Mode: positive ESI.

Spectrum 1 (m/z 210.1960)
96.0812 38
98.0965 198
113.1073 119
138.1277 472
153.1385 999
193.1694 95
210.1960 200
Ion C12H24N3+, likely [M+H]+ of C12H23N3; structure open. Retention 44.8 min.

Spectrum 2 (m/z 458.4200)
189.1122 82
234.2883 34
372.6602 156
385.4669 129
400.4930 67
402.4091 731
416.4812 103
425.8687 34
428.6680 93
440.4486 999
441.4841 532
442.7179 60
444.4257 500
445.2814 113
No annotation. Retention 45.1 min.

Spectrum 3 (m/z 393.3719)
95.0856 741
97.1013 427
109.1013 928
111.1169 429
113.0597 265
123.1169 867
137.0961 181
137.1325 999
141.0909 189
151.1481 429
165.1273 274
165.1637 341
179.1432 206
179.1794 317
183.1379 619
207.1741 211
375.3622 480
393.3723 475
Ion formula probably C26H49O2+. Retention 46.6 min.

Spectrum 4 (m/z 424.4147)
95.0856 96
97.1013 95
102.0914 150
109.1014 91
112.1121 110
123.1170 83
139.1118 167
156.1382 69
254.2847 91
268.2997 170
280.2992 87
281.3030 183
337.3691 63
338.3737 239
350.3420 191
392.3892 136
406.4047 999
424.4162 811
Ion formula probably C27H54NO2+. Retention 47.5 min.

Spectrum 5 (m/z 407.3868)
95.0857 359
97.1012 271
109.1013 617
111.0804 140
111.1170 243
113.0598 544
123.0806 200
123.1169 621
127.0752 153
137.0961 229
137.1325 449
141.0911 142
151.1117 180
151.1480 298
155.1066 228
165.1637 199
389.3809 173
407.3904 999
Ion C27H51O2+, likely [M+H]+ of C27H50O2; structure open. Retention 47.3 min.
Structure candidates for C27H50O2 [M+H]+, most likely first: 7% CCCCCCCCCCCCCCCCCCCCCCC1=CC(C)OC1=O (in silico) | 93% other

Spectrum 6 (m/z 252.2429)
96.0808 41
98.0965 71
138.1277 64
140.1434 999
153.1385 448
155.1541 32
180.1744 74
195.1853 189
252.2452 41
Ion C15H30N3+, likely [M+H]+ of C15H29N3; structure open. Retention 46.8 min.

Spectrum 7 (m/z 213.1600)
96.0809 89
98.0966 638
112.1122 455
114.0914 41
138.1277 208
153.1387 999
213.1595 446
Ion C11H21N2O2+, likely [M+H]+ of C11H20N2O2; structure open. Retention 45.3 min.

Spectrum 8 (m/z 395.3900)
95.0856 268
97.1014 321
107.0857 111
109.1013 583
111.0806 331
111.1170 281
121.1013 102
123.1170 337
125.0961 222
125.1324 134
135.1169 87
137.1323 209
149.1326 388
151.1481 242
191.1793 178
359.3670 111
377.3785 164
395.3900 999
Ion C26H51O2+, likely [M+H]+ of C26H50O2; structure open. Retention 46.4 min.

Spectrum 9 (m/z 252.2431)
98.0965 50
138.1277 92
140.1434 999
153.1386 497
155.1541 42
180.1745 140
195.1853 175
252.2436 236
Ion C15H30N3+, likely [M+H]+ of C15H29N3; structure open. Retention 44.7 min.

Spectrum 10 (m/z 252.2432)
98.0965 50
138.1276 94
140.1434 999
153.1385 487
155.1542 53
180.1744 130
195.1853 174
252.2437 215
Ion C15H30N3+, likely [M+H]+ of C15H29N3; structure open. Retention 45.7 min.

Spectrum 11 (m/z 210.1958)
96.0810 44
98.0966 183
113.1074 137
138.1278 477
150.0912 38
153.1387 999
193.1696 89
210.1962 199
Ion C12H24N3+, likely [M+H]+ of C12H23N3; structure open. Retention 46.9 min.

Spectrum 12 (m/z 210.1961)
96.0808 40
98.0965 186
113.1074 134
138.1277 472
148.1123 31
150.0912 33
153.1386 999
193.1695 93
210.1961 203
Ion C12H24N3+, likely [M+H]+ of C12H23N3; structure open. Retention 47.9 min.

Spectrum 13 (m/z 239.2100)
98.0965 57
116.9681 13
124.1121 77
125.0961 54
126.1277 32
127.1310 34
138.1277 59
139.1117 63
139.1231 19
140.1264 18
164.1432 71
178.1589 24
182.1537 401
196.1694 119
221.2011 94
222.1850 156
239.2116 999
The ion is C14H27N2O+. Retention 47.8 min.

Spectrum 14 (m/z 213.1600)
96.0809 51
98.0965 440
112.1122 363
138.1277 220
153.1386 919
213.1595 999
Ion C11H21N2O2+, likely [M+H]+ of C11H20N2O2; structure open. Retention 44.0 min.

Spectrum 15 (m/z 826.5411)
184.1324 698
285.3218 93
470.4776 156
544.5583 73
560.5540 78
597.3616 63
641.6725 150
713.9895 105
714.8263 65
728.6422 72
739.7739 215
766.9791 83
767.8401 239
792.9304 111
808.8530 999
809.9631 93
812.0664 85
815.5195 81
Not annotated. Retention 46.6 min.

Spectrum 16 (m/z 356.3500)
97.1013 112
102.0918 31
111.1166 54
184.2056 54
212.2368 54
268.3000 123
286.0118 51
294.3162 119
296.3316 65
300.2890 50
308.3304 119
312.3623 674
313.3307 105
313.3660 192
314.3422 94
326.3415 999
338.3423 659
Ion C22H46NO2+, likely [M+H]+ of C22H45NO2; structure open. Retention 46.5 min.
Structure candidates for C22H45NO2 [M+H]+, most likely first: 12% n-oleyldiethanolamine, CCCCCCCCC=CCCCCCCCCN(CCO)CCO | 88% other

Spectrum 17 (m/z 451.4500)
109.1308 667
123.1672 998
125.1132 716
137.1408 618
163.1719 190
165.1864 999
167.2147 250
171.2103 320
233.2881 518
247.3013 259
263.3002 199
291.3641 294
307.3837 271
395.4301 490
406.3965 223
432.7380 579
Unknown. Retention 48.3 min.

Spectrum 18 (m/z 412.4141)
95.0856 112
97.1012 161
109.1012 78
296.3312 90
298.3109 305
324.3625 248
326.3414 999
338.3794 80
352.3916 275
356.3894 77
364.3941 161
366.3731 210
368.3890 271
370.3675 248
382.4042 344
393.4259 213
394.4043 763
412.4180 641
Ion C26H54NO2+, likely [M+H]+ of C26H53NO2; structure open. Retention 47.0 min.

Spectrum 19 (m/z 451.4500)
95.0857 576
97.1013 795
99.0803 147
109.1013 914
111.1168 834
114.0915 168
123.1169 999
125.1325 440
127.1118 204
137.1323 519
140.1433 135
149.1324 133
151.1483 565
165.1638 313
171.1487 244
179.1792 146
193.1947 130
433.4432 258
Formula only (level 4): ion C30H59O2+; adduct uncertain. Retention 48.3 min.

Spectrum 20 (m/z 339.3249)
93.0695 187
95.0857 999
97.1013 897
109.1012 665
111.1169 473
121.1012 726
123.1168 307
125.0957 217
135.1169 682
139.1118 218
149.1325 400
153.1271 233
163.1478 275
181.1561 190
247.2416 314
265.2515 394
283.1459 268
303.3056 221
The ion is C22H43O2+. Retention 44.2 min.

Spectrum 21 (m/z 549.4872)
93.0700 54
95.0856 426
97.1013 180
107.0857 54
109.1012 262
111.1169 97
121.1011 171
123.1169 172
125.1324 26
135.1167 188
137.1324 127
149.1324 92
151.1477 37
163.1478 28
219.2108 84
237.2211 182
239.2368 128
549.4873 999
Ion C35H65O4+, likely [M+H-H2O]+ of C35H66O5; structure open. Class: Glycerolipids. Retention 45.4 min.

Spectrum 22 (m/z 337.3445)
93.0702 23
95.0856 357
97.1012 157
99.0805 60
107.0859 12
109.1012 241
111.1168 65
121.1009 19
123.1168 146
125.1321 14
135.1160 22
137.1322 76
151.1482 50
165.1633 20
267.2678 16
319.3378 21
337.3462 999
Ion C23H45O+, likely [M+H]+ of C23H44O; structure open. Retention 45.0 min.
Structure candidates for C23H44O [M+H]+, most likely first: 9% tricos-14-en-6-one, CCCCCCCCC=CCCCCCCCC(=O)CCCCC | 4% tricos-14-en-2-one, CCCCCCCCC=CCCCCCCCCCCCC(C)=O | 87% other

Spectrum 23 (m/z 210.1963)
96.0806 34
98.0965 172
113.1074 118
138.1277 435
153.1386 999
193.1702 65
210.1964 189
Ion C12H24N3+, likely [M+H]+ of C12H23N3; structure open. Retention 45.8 min.

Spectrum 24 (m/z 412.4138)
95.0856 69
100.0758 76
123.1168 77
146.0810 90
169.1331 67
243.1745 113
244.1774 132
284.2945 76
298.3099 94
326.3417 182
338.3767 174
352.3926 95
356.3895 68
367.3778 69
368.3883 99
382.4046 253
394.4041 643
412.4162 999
Ion C26H54NO2+, likely [M+H]+ of C26H53NO2; structure open. Retention 48.0 min.

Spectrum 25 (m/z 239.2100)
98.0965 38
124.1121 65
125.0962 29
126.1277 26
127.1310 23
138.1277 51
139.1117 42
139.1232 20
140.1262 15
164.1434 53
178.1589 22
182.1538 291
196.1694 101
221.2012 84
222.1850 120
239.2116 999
The ion is C14H27N2O+. Retention 44.9 min.

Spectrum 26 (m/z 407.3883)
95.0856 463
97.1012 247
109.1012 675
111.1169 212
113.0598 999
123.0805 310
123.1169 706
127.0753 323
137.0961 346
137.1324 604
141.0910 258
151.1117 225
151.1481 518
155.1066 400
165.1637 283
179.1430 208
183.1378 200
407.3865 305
The ion is C27H51O2+. Retention 48.3 min.

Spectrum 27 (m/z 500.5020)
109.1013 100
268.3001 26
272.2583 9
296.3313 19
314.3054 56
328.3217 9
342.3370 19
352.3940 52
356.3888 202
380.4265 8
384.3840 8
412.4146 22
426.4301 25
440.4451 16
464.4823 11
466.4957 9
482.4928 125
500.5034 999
The ion is C31H66NO3+. Retention 46.7 min.

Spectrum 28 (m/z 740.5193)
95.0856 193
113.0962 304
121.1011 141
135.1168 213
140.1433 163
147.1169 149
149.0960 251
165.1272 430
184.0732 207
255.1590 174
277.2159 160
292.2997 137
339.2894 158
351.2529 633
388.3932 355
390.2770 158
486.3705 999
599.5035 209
The ion is C41H75NO8P+. Retention 44.1 min.

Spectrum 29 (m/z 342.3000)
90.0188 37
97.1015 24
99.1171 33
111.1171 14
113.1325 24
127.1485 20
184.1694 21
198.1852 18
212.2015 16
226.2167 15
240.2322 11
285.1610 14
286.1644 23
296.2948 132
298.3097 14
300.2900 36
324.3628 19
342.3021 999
Ion C20H40NO3+, likely [M+H]+ of C20H39NO3; structure open. Class: Carboxylic acids and derivatives. Retention 45.3 min.

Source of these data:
Source: Homo sapiens
Mass spectrometer: LTQ Orbitrap Velos
Preparation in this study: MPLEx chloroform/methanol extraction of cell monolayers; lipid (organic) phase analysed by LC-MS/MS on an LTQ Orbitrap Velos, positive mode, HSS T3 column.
Time: 12 h
Treatment: icMERS-CoV infection
Material: primary human airway epithelial cells
Method: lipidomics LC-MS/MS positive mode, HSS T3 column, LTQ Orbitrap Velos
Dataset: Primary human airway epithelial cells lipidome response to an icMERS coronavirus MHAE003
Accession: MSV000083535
